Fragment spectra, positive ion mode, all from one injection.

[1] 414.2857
70.0655 4
71.0859 3
79.0545 2
81.0701 3
83.0495 1
83.0859 2
86.0602 9 C4H8NO+
87.0442 15 C4H7O2+
91.0544 2
93.0701 2
95.0857 2
97.1013 2
98.0602 42 C5H8NO+
99.0805 2
100.1122 10 C6H14N+
104.0708 2
107.0857 1
109.1013 3
110.0602 2
112.0758 10 C6H10NO+
126.0550 4
130.0864 7 C6H12NO2+
139.1119 7 C9H15O+
151.1120 1
155.1066 1
168.1385 11 C10H18NO+
173.1176 5 C9H17O3+
186.1491 100 C10H20NO2+
228.1597 8 C12H22NO3+
242.1754 4
252.1291 2
264.1586 2
293.2107 2
300.1803 14 C15H26NO5+
396.2753 2
414.2852 14 C22H40NO6+ precursor
-> Ion C22H40NO6+, likely [M+H]+ of C22H39NO6; structure open. (p = 0.70). RT = 534 s

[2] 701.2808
148.0371 6 C6H7NNaO2+
161.0456 2
162.0537 2
179.0555 23 C6H11O6+
180.0630 3
188.0686 6 C9H11NNaO2+
235.1230 2
289.0966 2
303.1125 2
315.1097 3
321.1211 21
327.1318 5 C16H20N2NaO4+
333.1233 3
345.1428 8 C16H22N2NaO5+
347.1016 2
348.1088 4
349.1170 6 C18H18N2NaO4+
359.1015 4
360.1093 5 C18H18NO7+
382.1902 3
410.1868 3
442.2125 2
454.1737 2
468.1905 9
469.1968 3
472.1852 9 C25H27N3NaO5+
486.2004 16 C26H29N3NaO5+
512.1802 8
513.1873 8
514.1917 3
544.2047 3
609.2334 2
625.2638 7 C33H38N4NaO7+
669.2545 100 C34H38N4NaO9+
670.2583 2
701.2805 98 C35H42N4NaO10+ precursor
-> Ion C35H42N4NaO10+, likely [M+Na]+ of C35H42N4O10; structure open. Likely class: Tetrapyrroles and derivatives. (p = 0.96). RT = 536 s.
Ranked candidates for C35H42N4O10 [M+Na]+: Hv-NCC-1, COC(=O)C1C(=O)c2c([nH]c(Cc3[nH]c(C=O)c(C)c3CCO)c2C)C1c1[nH]c(CC2NC(=O)C(C(O)CO)=C2C)c(C)c1CCC(=O)O 0.40; none of these 0.60

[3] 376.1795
72.0811 41 C4H10N+
81.0702 26 C6H9+
84.0446 23 C4H6NO+
86.0061 16 C3H4NS+
86.0964 20 C5H12N+
93.0700 19 C7H9+
95.0858 18 C7H11+
107.0857 16 C8H11+
109.0651 19 C7H9O+
109.1015 88 C8H13+
122.0272 63 C3H8NO2S+
132.0116 18 C4H6NO2S+
141.0701 25 C11H9+
145.1017 16 C11H13+
147.0443 44 C9H7O2+
155.1069 35 C9H15O2+
169.1012 18 C13H13+
172.0433 22 C7H10NO2S+
173.1175 100 C9H17O3+
187.1127 15 C13H15O+
187.1333 48 C10H19O3+
199.0940 19
200.0976 23
204.1390 16 C13H18NO+
222.1499 16 C13H20NO2+
223.1334 34 C13H19O3+
237.1493 31 C14H21O3+
242.1757 16 C13H24NO3+
243.1791 29 C14H27OS+
245.1180 89 C15H17O3+
280.1370 18 C15H22NO2S+
308.1299 25
326.1422 48 C16H24NO4S+
344.1529 60 C16H26NO5S+
358.1695 21 C17H28NO5S+
376.1784 67 C17H30NO6S+ precursor
-> Ion formula C17H30NO6S+; adduct and structure open. (p = 0.97). RT = 538 s

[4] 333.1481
79.0545 4 C6H7+
81.0701 4 C6H9+
86.0061 27 C3H4NS+
88.0217 4 C3H6NS+
91.0544 10 C7H7+
93.0700 11 C7H9+
95.0857 7 C7H11+
97.0108 25 C5H5S+
97.0651 4 C6H9O+
107.0857 4 C8H11+
109.1014 17 C8H13+
116.0167 19 C4H6NOS+
119.0857 12 C9H11+
130.0497 3 C5H8NO3+
135.0809 3 C9H11O+
137.0963 29 C9H13O+
151.0582 4 C9H11S+
154.1229 15 C9H16NO+
162.0221 4 C5H8NO3S+
166.1229 4 C10H16NO+
169.0686 18 C9H13OS+
172.1335 13 C9H18NO2+
177.0736 5 C11H13S+
184.1333 17 C10H18NO2+
189.0329 5 C6H9N2O3S+
195.0840 13 C11H15OS+
212.0382 8
212.1108 63 C11H18NOS+
230.1209 31 C11H20NO2S+
230.1398 24 C11H20NO4+
240.1056 17 C12H18NO2S+
275.1114 4
287.1405 4
298.1103 21 C14H20NO4S+
315.1371 6 C14H23N2O4S+
333.1486 100 C14H25N2O5S+ precursor
-> Ion C14H25N2O5S+, likely [M+H]+ of C14H24N2O5S; structure open. (p = 0.89). RT = 539 s.
Ranked candidates for C14H24N2O5S [M+H]+: O=C(O)CCCCCCCC1NC(C(=O)NCC(=O)O)CS1 (in silico) 0.17; none of these 0.83

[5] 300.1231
89.0388 1
91.0544 8 C7H7+
93.0701 4
95.0493 1
103.0545 2
117.0336 2
119.0494 16 C8H7O+
121.0650 29 C8H9O+
135.0443 5 C8H7O2+
137.0599 8 C8H9O2+
138.0915 2
145.0288 6 C9H5O2+
147.0443 100 C9H7O2+
163.0394 61 C9H7O3+
300.1230 12 C17H18NO4+ precursor
-> Ion formula C17H18NO4+; adduct and structure open. (p = 1.00). RT = 541 s

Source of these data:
Organism or sample type: Solanum lycopersicum
MS platform: Q Exactive
Method: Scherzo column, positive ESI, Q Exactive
Material: Endocarp
Extract: methanol-water (1:1)
Study: Tomato Endophyte Positive Mode
